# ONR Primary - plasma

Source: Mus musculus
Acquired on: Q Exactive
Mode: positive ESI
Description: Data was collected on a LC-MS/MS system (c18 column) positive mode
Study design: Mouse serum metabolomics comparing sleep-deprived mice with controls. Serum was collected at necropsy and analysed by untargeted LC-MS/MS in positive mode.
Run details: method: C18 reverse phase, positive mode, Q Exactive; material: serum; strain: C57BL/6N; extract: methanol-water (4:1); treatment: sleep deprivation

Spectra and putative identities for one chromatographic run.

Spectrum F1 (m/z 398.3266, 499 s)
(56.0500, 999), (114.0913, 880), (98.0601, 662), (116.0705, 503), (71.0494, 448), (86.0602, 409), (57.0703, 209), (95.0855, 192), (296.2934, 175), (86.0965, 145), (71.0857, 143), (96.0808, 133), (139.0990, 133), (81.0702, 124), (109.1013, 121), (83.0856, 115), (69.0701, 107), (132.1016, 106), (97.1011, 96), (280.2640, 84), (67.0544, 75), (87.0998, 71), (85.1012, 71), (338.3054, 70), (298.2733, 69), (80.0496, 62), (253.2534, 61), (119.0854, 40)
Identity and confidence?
Tentative composition C23H44NO4+.
Fragment ions: 56.0500 C3H6N+ | 57.0703 C4H9+ | 67.0544 C5H7+ | 69.0701 C5H9+ | 71.0494 C4H7O+ | 71.0857 C5H11+ | 80.0496 C5H6N+ | 81.0702 C6H9+ | 83.0856 C6H11+ | 85.1012 C6H13+ | 86.0602 C4H8NO+ | 86.0965 C5H12N+ | 95.0855 C7H11+ | 96.0808 C6H10N+ | 97.1011 C7H13+ | 98.0601 C5H8NO+ | 109.1013 C8H13+ | 114.0913 C6H12NO+ | 116.0705 C5H10NO2+ | 119.0854 C9H11+ | 132.1016 C6H14NO2+ | 253.2534 C17H33O+ | 280.2640 C18H34NO+ | 298.2733 C18H36NO2+ | 338.3054 C21H40NO2+ (loss of C2H4O2)

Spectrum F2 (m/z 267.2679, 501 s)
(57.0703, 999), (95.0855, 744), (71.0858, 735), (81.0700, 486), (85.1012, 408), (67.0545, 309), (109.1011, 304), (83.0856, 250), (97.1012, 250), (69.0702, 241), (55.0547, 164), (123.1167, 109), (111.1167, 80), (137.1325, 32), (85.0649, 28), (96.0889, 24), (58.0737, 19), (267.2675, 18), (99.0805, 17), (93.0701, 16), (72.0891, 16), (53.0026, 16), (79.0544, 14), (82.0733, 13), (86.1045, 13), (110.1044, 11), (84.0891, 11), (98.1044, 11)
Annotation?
Composition C18H35O+; not identified further.
Fragment ions: 55.0547 C4H7+ | 57.0703 C4H9+ | 67.0545 C5H7+ | 69.0702 C5H9+ | 71.0858 C5H11+ | 81.0700 C6H9+ | 83.0856 C6H11+ | 85.1012 C6H13+ | 95.0855 C7H11+ | 97.1012 C7H13+ | 109.1011 C8H13+ | 111.1167 C8H15+ | 123.1167 C9H15+ | 267.2675 C18H35O+ precursor

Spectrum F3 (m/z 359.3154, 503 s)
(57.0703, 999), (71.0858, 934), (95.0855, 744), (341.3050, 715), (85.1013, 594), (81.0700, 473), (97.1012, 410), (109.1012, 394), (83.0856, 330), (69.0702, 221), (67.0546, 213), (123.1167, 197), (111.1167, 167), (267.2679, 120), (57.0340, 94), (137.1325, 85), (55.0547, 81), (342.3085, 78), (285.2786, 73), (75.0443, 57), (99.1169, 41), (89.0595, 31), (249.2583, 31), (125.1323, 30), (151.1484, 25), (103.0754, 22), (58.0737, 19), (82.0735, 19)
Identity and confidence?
[M+H]+ of MG 18:0, C21H42O4; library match, given at the level the spectrum supports. Branching and the place of the chain on the backbone are not determined.
Fragment ions: 55.0547 C4H7+ | 57.0340 C3H5O+ | 57.0703 C4H9+ | 67.0546 C5H7+ | 69.0702 C5H9+ | 71.0858 C5H11+ | 75.0443 C3H7O2+ | 81.0700 C6H9+ | 83.0856 C6H11+ | 85.1013 C6H13+ | 95.0855 C7H11+ | 97.1012 C7H13+ | 99.1169 C7H15+ | 103.0754 C5H11O2+ | 109.1012 C8H13+ | 111.1167 C8H15+ | 123.1167 C9H15+ | 125.1323 C9H17+ | 137.1325 C10H17+ | 151.1484 C11H19+ | 249.2583 C18H33+ | 267.2679 C18H35O+ (loss of C3H8O3) | 285.2786 C18H37O2+ (loss of C3H6O2) | 341.3050 C21H41O3+ (loss of H2O)

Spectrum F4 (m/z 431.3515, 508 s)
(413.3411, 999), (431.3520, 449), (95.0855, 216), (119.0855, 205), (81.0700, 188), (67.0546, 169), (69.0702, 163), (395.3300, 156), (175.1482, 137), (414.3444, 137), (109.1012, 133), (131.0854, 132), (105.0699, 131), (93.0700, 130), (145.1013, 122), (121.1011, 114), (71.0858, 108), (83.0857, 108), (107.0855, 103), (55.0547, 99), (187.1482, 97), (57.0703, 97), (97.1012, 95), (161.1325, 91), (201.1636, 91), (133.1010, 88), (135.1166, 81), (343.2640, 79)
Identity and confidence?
Composition C28H47O3+; not identified further.
Fragment ions: 55.0547 C4H7+ | 57.0703 C4H9+ | 67.0546 C5H7+ | 69.0702 C5H9+ | 71.0858 C5H11+ | 81.0700 C6H9+ | 83.0857 C6H11+ | 93.0700 C7H9+ | 95.0855 C7H11+ | 97.1012 C7H13+ | 105.0699 C8H9+ | 107.0855 C8H11+ | 109.1012 C8H13+ | 119.0855 C9H11+ | 121.1011 C9H13+ | 131.0854 C10H11+ | 133.1010 C10H13+ | 135.1166 C10H15+ | 145.1013 C11H13+ | 161.1325 C12H17+ | 175.1482 C13H19+ | 187.1482 C14H19+ | 201.1636 C15H21+ | 343.2640 C23H35O2+ (loss of C5H12O) | 395.3300 C28H43O+ (loss of 2 H2O) | 413.3411 C28H45O2+ (loss of H2O) | 431.3520 C28H47O3+ precursor

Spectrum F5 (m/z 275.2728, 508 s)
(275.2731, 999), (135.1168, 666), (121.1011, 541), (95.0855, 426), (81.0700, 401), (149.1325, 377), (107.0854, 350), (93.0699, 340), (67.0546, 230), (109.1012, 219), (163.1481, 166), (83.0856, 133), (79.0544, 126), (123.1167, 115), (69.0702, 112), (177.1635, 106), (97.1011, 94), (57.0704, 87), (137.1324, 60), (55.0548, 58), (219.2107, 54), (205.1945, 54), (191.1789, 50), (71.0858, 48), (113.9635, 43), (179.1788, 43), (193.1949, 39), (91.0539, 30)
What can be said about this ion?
Composition C20H35+; not identified further.
Fragment ions: 55.0548 C4H7+ | 57.0704 C4H9+ | 67.0546 C5H7+ | 69.0702 C5H9+ | 71.0858 C5H11+ | 79.0544 C6H7+ | 81.0700 C6H9+ | 83.0856 C6H11+ | 91.0539 C7H7+ | 93.0699 C7H9+ | 95.0855 C7H11+ | 97.1011 C7H13+ | 107.0854 C8H11+ | 109.1012 C8H13+ | 121.1011 C9H13+ | 123.1167 C9H15+ | 135.1168 C10H15+ | 137.1324 C10H17+ | 149.1325 C11H17+ | 163.1481 C12H19+ | 177.1635 C13H21+ (loss of C7H14) | 179.1788 C13H23+ (loss of C7H12) | 191.1789 C14H23+ (loss of C6H12) | 193.1949 C14H25+ (loss of C6H10) | 205.1945 C15H25+ (loss of C5H10) | 219.2107 C16H27+ (loss of C4H8) | 275.2731 C20H35+ precursor

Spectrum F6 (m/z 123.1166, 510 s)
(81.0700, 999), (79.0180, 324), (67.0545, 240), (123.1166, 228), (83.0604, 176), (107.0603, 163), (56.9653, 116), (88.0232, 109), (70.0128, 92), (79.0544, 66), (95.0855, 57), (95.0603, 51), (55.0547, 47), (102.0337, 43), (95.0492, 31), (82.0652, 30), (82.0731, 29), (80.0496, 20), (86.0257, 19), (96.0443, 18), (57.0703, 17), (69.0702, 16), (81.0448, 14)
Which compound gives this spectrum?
Composition C9H15+; not identified further.
Fragment ions: 55.0547 C4H7+ (loss of C5H8) | 67.0545 C5H7+ (loss of C4H8) | 79.0544 C6H7+ (loss of C3H8) | 81.0700 C6H9+ (loss of C3H6) | 95.0855 C7H11+ (loss of C2H4) | 123.1166 C9H15+ precursor

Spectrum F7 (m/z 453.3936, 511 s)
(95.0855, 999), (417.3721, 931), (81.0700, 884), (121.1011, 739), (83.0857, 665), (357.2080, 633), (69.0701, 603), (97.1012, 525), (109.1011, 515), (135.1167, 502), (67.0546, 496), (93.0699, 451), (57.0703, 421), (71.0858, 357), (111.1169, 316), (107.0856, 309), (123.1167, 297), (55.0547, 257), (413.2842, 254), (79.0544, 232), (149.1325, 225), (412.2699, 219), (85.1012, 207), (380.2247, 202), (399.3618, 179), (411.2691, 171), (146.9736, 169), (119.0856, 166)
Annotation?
Tentative composition C28H53O4+.
Fragment ions: 55.0547 C4H7+ | 57.0703 C4H9+ | 67.0546 C5H7+ | 69.0701 C5H9+ | 71.0858 C5H11+ | 79.0544 C6H7+ | 81.0700 C6H9+ | 83.0857 C6H11+ | 85.1012 C6H13+ | 93.0699 C7H9+ | 95.0855 C7H11+ | 97.1012 C7H13+ | 107.0856 C8H11+ | 109.1011 C8H13+ | 111.1169 C8H15+ | 119.0856 C9H11+ | 121.1011 C9H13+ | 123.1167 C9H15+ | 135.1167 C10H15+ | 149.1325 C11H17+ | 399.3618 C28H47O+ (loss of 3 H2O) | 417.3721 C28H49O2+ (loss of 2 H2O)

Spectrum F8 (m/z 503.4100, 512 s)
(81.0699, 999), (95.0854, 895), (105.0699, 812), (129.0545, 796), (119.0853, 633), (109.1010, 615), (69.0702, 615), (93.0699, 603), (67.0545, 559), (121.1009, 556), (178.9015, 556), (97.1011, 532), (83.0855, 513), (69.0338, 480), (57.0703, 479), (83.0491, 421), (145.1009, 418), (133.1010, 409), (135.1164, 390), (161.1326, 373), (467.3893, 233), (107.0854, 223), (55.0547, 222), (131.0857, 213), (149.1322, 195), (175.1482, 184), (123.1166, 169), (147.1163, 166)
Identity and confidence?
Composition C32H55O4+; not identified further.
Fragment ions: 55.0547 C4H7+ | 57.0703 C4H9+ | 67.0545 C5H7+ | 69.0338 C4H5O+ | 69.0702 C5H9+ | 81.0699 C6H9+ | 83.0491 C5H7O+ | 83.0855 C6H11+ | 93.0699 C7H9+ | 95.0854 C7H11+ | 97.1011 C7H13+ | 105.0699 C8H9+ | 107.0854 C8H11+ | 109.1010 C8H13+ | 119.0853 C9H11+ | 121.1009 C9H13+ | 123.1166 C9H15+ | 129.0545 C6H9O3+ | 131.0857 C10H11+ | 133.1010 C10H13+ | 135.1164 C10H15+ | 145.1009 C11H13+ | 147.1163 C11H15+ | 149.1322 C11H17+ | 161.1326 C12H17+ | 175.1482 C13H19+ | 467.3893 C32H51O2+ (loss of 2 H2O)

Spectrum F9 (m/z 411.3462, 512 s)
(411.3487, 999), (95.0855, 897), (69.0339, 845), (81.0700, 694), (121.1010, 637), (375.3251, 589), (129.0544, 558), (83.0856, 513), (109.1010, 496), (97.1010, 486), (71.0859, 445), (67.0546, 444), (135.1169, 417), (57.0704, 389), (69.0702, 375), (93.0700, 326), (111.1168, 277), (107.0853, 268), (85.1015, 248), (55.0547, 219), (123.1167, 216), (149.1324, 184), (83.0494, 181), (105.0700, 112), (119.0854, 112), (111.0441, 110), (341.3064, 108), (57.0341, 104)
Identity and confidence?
Composition C25H47O4+; not identified further.
Fragment ions: 55.0547 C4H7+ | 57.0341 C3H5O+ | 57.0704 C4H9+ | 67.0546 C5H7+ | 69.0339 C4H5O+ | 69.0702 C5H9+ | 71.0859 C5H11+ | 81.0700 C6H9+ | 83.0494 C5H7O+ | 83.0856 C6H11+ | 85.1015 C6H13+ | 93.0700 C7H9+ | 95.0855 C7H11+ | 97.1010 C7H13+ | 105.0700 C8H9+ | 107.0853 C8H11+ | 109.1010 C8H13+ | 111.0441 C6H7O2+ | 111.1168 C8H15+ | 119.0854 C9H11+ | 121.1010 C9H13+ | 123.1167 C9H15+ | 129.0544 C6H9O3+ | 135.1169 C10H15+ | 149.1324 C11H17+ | 375.3251 C25H43O2+ (loss of 2 H2O) | 411.3487 C25H47O4+ precursor

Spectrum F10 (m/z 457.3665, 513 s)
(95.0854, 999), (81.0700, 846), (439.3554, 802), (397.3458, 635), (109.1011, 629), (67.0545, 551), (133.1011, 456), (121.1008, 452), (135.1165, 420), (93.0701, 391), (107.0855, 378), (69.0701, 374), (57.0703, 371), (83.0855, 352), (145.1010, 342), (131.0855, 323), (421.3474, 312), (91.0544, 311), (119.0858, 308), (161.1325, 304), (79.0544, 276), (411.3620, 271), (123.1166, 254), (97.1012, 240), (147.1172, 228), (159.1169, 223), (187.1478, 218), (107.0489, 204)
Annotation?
C30H48O3, [M+H]+: Oleanolic acid or an isomer (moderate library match). CC1(C)CCC2(C(=O)O)CCC3(C)C(=CCC4C5(C)CCC(O)C(C)(C)C5CCC43C)C2C1 Alternative with the same formula: Trametenolic acid (CC(C)=CCCC(C(=O)O)C1CCC2(C)C3=C(CCC12C)C1(C)CCC(O)C(C)(C)C1CC3).
Fragment ions: 57.0703 C4H9+ | 67.0545 C5H7+ | 69.0701 C5H9+ | 79.0544 C6H7+ | 81.0700 C6H9+ | 83.0855 C6H11+ | 91.0544 C7H7+ | 93.0701 C7H9+ | 95.0854 C7H11+ | 107.0855 C8H11+ | 109.1011 C8H13+ | 119.0858 C9H11+ | 121.1008 C9H13+ | 123.1166 C9H15+ | 131.0855 C10H11+ | 133.1011 C10H13+ | 135.1165 C10H15+ | 145.1010 C11H13+ | 147.1172 C11H15+ | 159.1169 C12H15+ | 161.1325 C12H17+ | 187.1478 C14H19+

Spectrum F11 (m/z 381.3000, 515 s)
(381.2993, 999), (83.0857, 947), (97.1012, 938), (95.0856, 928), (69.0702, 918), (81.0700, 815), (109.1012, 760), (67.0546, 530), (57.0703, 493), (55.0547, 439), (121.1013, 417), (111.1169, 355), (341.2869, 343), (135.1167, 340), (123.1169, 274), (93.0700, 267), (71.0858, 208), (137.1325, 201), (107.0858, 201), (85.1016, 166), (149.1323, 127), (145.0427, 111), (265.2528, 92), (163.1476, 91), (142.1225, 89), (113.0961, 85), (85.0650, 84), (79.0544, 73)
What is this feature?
Composition C23H41O4+; not identified further.
Fragment ions: 55.0547 C4H7+ | 57.0703 C4H9+ | 67.0546 C5H7+ | 69.0702 C5H9+ | 71.0858 C5H11+ | 79.0544 C6H7+ | 81.0700 C6H9+ | 83.0857 C6H11+ | 85.0650 C5H9O+ | 85.1016 C6H13+ | 93.0700 C7H9+ | 95.0856 C7H11+ | 97.1012 C7H13+ | 107.0858 C8H11+ | 109.1012 C8H13+ | 111.1169 C8H15+ | 113.0961 C7H13O+ | 121.1013 C9H13+ | 123.1169 C9H15+ | 135.1167 C10H15+ | 137.1325 C10H17+ | 149.1323 C11H17+ | 163.1476 C12H19+ | 265.2528 C18H33O+ | 381.2993 C23H41O4+ precursor

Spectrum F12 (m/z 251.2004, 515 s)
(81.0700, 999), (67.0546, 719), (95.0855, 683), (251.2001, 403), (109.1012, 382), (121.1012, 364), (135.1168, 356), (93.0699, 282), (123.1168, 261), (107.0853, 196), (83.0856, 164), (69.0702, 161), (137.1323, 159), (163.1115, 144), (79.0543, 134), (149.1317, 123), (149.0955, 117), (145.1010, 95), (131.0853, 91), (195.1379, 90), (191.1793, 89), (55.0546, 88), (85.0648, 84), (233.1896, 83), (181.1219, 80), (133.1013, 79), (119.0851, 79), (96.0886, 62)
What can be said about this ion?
Composition C16H27O2+; not identified further. Likely class: Fatty Acyls.
Fragment ions: 55.0546 C4H7+ | 67.0546 C5H7+ | 69.0702 C5H9+ | 79.0543 C6H7+ | 81.0700 C6H9+ | 83.0856 C6H11+ | 85.0648 C5H9O+ | 93.0699 C7H9+ | 95.0855 C7H11+ | 107.0853 C8H11+ | 109.1012 C8H13+ | 119.0851 C9H11+ | 121.1012 C9H13+ | 123.1168 C9H15+ | 131.0853 C10H11+ | 133.1013 C10H13+ | 135.1168 C10H15+ | 137.1323 C10H17+ | 149.0955 C10H13O+ | 149.1317 C11H17+ | 163.1115 C11H15O+ (loss of C5H12O) | 181.1219 C11H17O2+ (loss of C5H10) | 191.1793 C14H23+ (loss of C2H4O2) | 195.1379 C12H19O2+ (loss of C4H8) | 233.1896 C16H25O+ (loss of H2O) | 251.2001 C16H27O2+ precursor

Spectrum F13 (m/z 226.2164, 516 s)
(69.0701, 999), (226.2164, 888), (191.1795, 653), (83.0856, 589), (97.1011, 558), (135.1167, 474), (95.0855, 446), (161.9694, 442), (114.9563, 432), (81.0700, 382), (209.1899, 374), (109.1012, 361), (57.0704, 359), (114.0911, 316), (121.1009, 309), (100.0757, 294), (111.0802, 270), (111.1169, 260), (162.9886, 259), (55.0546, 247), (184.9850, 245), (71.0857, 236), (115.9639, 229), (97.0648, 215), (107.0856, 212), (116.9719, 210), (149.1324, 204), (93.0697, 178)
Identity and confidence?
Composition C14H28NO+; not identified further. Likely class: Fatty Acyls.
Fragment ions: 55.0546 C4H7+ | 57.0704 C4H9+ | 69.0701 C5H9+ | 71.0857 C5H11+ | 81.0700 C6H9+ | 83.0856 C6H11+ | 93.0697 C7H9+ | 95.0855 C7H11+ | 97.0648 C6H9O+ | 97.1011 C7H13+ | 100.0757 C5H10NO+ | 107.0856 C8H11+ | 109.1012 C8H13+ | 111.0802 C7H11O+ | 111.1169 C8H15+ | 114.0911 C6H12NO+ | 121.1009 C9H13+ | 149.1324 C11H17+ (loss of C3H11NO) | 191.1795 C14H23+ (loss of H2O + NH3) | 209.1899 C14H25O+ (loss of NH3) | 226.2164 C14H28NO+ precursor

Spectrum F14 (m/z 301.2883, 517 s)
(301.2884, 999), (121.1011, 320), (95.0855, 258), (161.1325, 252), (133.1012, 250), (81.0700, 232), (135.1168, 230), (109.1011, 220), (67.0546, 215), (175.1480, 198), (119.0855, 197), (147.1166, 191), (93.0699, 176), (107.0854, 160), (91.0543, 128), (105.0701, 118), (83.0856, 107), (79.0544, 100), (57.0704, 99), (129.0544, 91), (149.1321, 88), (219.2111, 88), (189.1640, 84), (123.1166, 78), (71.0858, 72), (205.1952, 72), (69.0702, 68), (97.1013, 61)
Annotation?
Composition C22H37+; not identified further.
Fragment ions: 57.0704 C4H9+ | 67.0546 C5H7+ | 69.0702 C5H9+ | 71.0858 C5H11+ | 79.0544 C6H7+ | 81.0700 C6H9+ | 83.0856 C6H11+ | 91.0543 C7H7+ | 93.0699 C7H9+ | 95.0855 C7H11+ | 97.1013 C7H13+ | 105.0701 C8H9+ | 107.0854 C8H11+ | 109.1011 C8H13+ | 119.0855 C9H11+ | 121.1011 C9H13+ | 123.1166 C9H15+ | 133.1012 C10H13+ | 135.1168 C10H15+ | 147.1166 C11H15+ | 149.1321 C11H17+ | 161.1325 C12H17+ | 175.1480 C13H19+ | 189.1640 C14H21+ | 205.1952 C15H25+ (loss of C7H12) | 219.2111 C16H27+ (loss of C6H10) | 301.2884 C22H37+ precursor

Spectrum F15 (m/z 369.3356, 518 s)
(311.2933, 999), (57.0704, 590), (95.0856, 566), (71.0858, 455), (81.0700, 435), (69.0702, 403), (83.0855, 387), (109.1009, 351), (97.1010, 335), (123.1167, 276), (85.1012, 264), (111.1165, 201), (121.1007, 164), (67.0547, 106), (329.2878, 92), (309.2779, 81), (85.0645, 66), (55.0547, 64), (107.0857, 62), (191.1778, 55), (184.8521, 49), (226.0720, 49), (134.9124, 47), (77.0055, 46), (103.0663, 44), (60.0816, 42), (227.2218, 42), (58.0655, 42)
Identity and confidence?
Composition C23H45O3+; not identified further.
Fragment ions: 55.0547 C4H7+ | 57.0704 C4H9+ | 67.0547 C5H7+ | 69.0702 C5H9+ | 71.0858 C5H11+ | 81.0700 C6H9+ | 83.0855 C6H11+ | 85.0645 C5H9O+ | 85.1012 C6H13+ | 95.0856 C7H11+ | 97.1010 C7H13+ | 107.0857 C8H11+ | 109.1009 C8H13+ | 111.1165 C8H15+ | 121.1007 C9H13+ | 123.1167 C9H15+ | 309.2779 C20H37O2+ (loss of C3H8O) | 311.2933 C20H39O2+ (loss of C3H6O)

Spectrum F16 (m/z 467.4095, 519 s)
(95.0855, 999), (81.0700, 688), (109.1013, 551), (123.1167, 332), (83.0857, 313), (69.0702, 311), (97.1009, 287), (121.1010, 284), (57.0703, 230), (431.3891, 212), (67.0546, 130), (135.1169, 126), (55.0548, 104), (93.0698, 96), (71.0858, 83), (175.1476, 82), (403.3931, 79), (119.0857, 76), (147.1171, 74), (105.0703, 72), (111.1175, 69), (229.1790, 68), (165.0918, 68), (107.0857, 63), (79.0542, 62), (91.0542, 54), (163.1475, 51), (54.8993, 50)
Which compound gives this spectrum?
Likely formula C29H54O4 ([M+H]+, ion C29H55O4+).
Fragment ions: 55.0548 C4H7+ | 57.0703 C4H9+ | 67.0546 C5H7+ | 69.0702 C5H9+ | 71.0858 C5H11+ | 79.0542 C6H7+ | 81.0700 C6H9+ | 83.0857 C6H11+ | 91.0542 C7H7+ | 93.0698 C7H9+ | 95.0855 C7H11+ | 97.1009 C7H13+ | 105.0703 C8H9+ | 107.0857 C8H11+ | 109.1013 C8H13+ | 111.1175 C8H15+ | 119.0857 C9H11+ | 121.1010 C9H13+ | 123.1167 C9H15+ | 135.1169 C10H15+ | 147.1171 C11H15+ | 163.1475 C12H19+ | 165.0918 C10H13O2+ | 175.1476 C13H19+ | 229.1790 C13H25O3+ | 403.3931 C28H51O+ (loss of CH2O2 + H2O) | 431.3891 C29H51O2+ (loss of 2 H2O)

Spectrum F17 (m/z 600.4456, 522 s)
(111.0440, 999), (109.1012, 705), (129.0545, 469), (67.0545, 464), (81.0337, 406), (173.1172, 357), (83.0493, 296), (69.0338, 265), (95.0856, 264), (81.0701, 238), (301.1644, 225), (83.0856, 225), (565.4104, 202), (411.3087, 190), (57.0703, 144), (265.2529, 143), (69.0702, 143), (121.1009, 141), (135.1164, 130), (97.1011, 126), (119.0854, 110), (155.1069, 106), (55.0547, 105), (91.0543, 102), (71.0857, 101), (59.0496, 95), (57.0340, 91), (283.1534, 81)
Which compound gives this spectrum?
Likely formula C33H58O8 ([M+NH4]+, ion C33H62NO8+).
Fragment ions: 55.0547 C4H7+ | 57.0340 C3H5O+ | 57.0703 C4H9+ | 59.0496 C3H7O+ | 67.0545 C5H7+ | 69.0338 C4H5O+ | 69.0702 C5H9+ | 71.0857 C5H11+ | 81.0337 C5H5O+ | 81.0701 C6H9+ | 83.0493 C5H7O+ | 83.0856 C6H11+ | 91.0543 C7H7+ | 95.0856 C7H11+ | 97.1011 C7H13+ | 109.1012 C8H13+ | 111.0440 C6H7O2+ | 119.0854 C9H11+ | 121.1009 C9H13+ | 129.0545 C6H9O3+ | 135.1164 C10H15+ | 155.1069 C9H15O2+ | 173.1172 C9H17O3+ | 265.2529 C18H33O+ | 283.1534 C15H23O5+ | 301.1644 C15H25O6+ | 565.4104 C33H57O7+ (loss of H2O + NH3)

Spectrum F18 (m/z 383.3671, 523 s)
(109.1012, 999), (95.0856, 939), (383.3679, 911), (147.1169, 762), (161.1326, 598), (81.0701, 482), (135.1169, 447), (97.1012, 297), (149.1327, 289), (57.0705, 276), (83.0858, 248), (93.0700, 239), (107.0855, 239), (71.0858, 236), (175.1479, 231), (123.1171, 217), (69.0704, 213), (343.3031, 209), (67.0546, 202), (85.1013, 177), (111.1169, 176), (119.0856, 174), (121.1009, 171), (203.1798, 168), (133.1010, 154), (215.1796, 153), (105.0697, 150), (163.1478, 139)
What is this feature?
Composition C28H47+; not identified further.
Fragment ions: 57.0705 C4H9+ | 67.0546 C5H7+ | 69.0704 C5H9+ | 71.0858 C5H11+ | 81.0701 C6H9+ | 83.0858 C6H11+ | 85.1013 C6H13+ | 93.0700 C7H9+ | 95.0856 C7H11+ | 97.1012 C7H13+ | 105.0697 C8H9+ | 107.0855 C8H11+ | 109.1012 C8H13+ | 111.1169 C8H15+ | 119.0856 C9H11+ | 121.1009 C9H13+ | 123.1171 C9H15+ | 133.1010 C10H13+ | 135.1169 C10H15+ | 147.1169 C11H15+ | 149.1327 C11H17+ | 161.1326 C12H17+ | 163.1478 C12H19+ | 175.1479 C13H19+ | 203.1798 C15H23+ | 215.1796 C16H23+ | 383.3679 C28H47+ precursor
Structure candidates, most likely first: Campesterol, CC(C)C(C)CCC(C)C1CCC2C3CC=C4CC(O)CCC4(C)C3CCC12C as [M+H-H2O]+ (26%) | 6alpha-hydroxycampestanol, CC(C)C(C)CCC(C)C1CCC2C3CC(O)C4CC(O)CCC4(C)C3CCC12C as [M+H-2H2O]+ (4%) | none of these (70%)

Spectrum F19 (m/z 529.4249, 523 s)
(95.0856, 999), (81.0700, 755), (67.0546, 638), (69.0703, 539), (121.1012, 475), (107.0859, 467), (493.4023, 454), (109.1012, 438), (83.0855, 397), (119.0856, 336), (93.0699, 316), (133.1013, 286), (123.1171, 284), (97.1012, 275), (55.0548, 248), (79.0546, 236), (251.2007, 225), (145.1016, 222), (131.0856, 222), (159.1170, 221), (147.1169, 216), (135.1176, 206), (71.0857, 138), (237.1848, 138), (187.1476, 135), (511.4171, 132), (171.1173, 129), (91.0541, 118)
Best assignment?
Level 3: related to the [M+H-H2O]+ ion of Panaxatriol, CC1(C)CCCC(C)(C2CCC3(C)C2C(O)CC2C4(C)CCC(O)C(C)(C)C4C(O)CC23C)O1, with +C4H6O (+70.0419 Da). That gives C34H57O4+. The formula is firmer than the structure.
Fragment ions: 67.0546 C5H7+ | 69.0703 C5H9+ | 79.0546 C6H7+ | 81.0700 C6H9+ | 83.0855 C6H11+ | 91.0541 C7H7+ | 93.0699 C7H9+ | 95.0856 C7H11+ | 107.0859 C8H11+ | 109.1012 C8H13+ | 119.0856 C9H11+ | 121.1012 C9H13+ | 123.1171 C9H15+ | 131.0856 C10H11+ | 133.1013 C10H13+ | 135.1176 C10H15+ | 145.1016 C11H13+ | 147.1169 C11H15+ | 159.1170 C12H15+ | 171.1173 C13H15+ | 187.1476 C14H19+ | 493.4023 C34H53O2+ (loss of 2 H2O)

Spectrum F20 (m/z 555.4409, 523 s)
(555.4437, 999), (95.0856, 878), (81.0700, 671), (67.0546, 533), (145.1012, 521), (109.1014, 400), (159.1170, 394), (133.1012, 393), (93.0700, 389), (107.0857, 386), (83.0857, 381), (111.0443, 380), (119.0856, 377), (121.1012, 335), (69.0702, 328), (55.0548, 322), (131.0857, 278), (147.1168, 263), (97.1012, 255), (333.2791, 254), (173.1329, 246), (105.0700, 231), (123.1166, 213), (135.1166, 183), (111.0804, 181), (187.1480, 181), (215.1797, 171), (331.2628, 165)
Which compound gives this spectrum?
Composition C36H59O4+; not identified further.
Fragment ions: 55.0548 C4H7+ | 67.0546 C5H7+ | 69.0702 C5H9+ | 81.0700 C6H9+ | 83.0857 C6H11+ | 93.0700 C7H9+ | 95.0856 C7H11+ | 97.1012 C7H13+ | 105.0700 C8H9+ | 107.0857 C8H11+ | 109.1014 C8H13+ | 111.0443 C6H7O2+ | 111.0804 C7H11O+ | 119.0856 C9H11+ | 121.1012 C9H13+ | 123.1166 C9H15+ | 131.0857 C10H11+ | 133.1012 C10H13+ | 135.1166 C10H15+ | 145.1012 C11H13+ | 147.1168 C11H15+ | 159.1170 C12H15+ | 173.1329 C13H17+ | 187.1480 C14H19+ | 215.1797 C16H23+ | 331.2628 C22H35O2+ | 333.2791 C22H37O2+ | 555.4437 C36H59O4+ precursor

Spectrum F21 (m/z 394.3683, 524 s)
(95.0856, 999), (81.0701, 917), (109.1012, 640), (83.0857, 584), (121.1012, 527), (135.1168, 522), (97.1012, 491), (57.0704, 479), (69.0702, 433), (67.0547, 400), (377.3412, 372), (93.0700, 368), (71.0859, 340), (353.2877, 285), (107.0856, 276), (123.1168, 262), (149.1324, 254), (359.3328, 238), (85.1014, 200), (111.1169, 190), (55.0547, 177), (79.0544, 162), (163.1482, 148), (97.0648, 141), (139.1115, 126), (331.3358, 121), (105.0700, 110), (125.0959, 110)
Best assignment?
Level 3: related to FA 22:1 amide, with +C3H4O (+56.0262 Da). That gives C25H47NO2 ([M+H]+). Treat the relationship as a lead only.
Fragment ions: 55.0547 C4H7+ | 57.0704 C4H9+ | 67.0547 C5H7+ | 69.0702 C5H9+ | 71.0859 C5H11+ | 79.0544 C6H7+ | 81.0701 C6H9+ | 83.0857 C6H11+ | 85.1014 C6H13+ | 93.0700 C7H9+ | 95.0856 C7H11+ | 97.0648 C6H9O+ | 97.1012 C7H13+ | 107.0856 C8H11+ | 109.1012 C8H13+ | 111.1169 C8H15+ | 121.1012 C9H13+ | 123.1168 C9H15+ | 125.0959 C8H13O+ | 135.1168 C10H15+ | 139.1115 C9H15O+ | 149.1324 C11H17+ | 163.1482 C12H19+ | 377.3412 C25H45O2+ (loss of NH3)

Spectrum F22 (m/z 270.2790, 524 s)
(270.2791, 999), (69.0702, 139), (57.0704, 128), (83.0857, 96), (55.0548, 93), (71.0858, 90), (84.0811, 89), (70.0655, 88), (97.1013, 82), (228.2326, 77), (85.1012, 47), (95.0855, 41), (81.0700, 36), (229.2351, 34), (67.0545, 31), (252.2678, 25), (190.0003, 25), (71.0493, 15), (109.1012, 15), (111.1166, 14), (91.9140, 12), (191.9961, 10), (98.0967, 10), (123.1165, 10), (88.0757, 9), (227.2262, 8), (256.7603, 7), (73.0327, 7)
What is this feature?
Composition C17H36NO+; not identified further.
Fragment ions: 55.0548 C4H7+ | 57.0704 C4H9+ | 67.0545 C5H7+ | 69.0702 C5H9+ | 70.0655 C4H8N+ | 71.0493 C4H7O+ | 71.0858 C5H11+ | 81.0700 C6H9+ | 83.0857 C6H11+ | 84.0811 C5H10N+ | 85.1012 C6H13+ | 88.0757 C4H10NO+ | 95.0855 C7H11+ | 97.1013 C7H13+ | 98.0967 C6H12N+ | 109.1012 C8H13+ | 111.1166 C8H15+ | 123.1165 C9H15+ | 228.2326 C14H30NO+ (loss of C3H6) | 252.2678 C17H34N+ (loss of H2O) | 270.2791 C17H36NO+ precursor
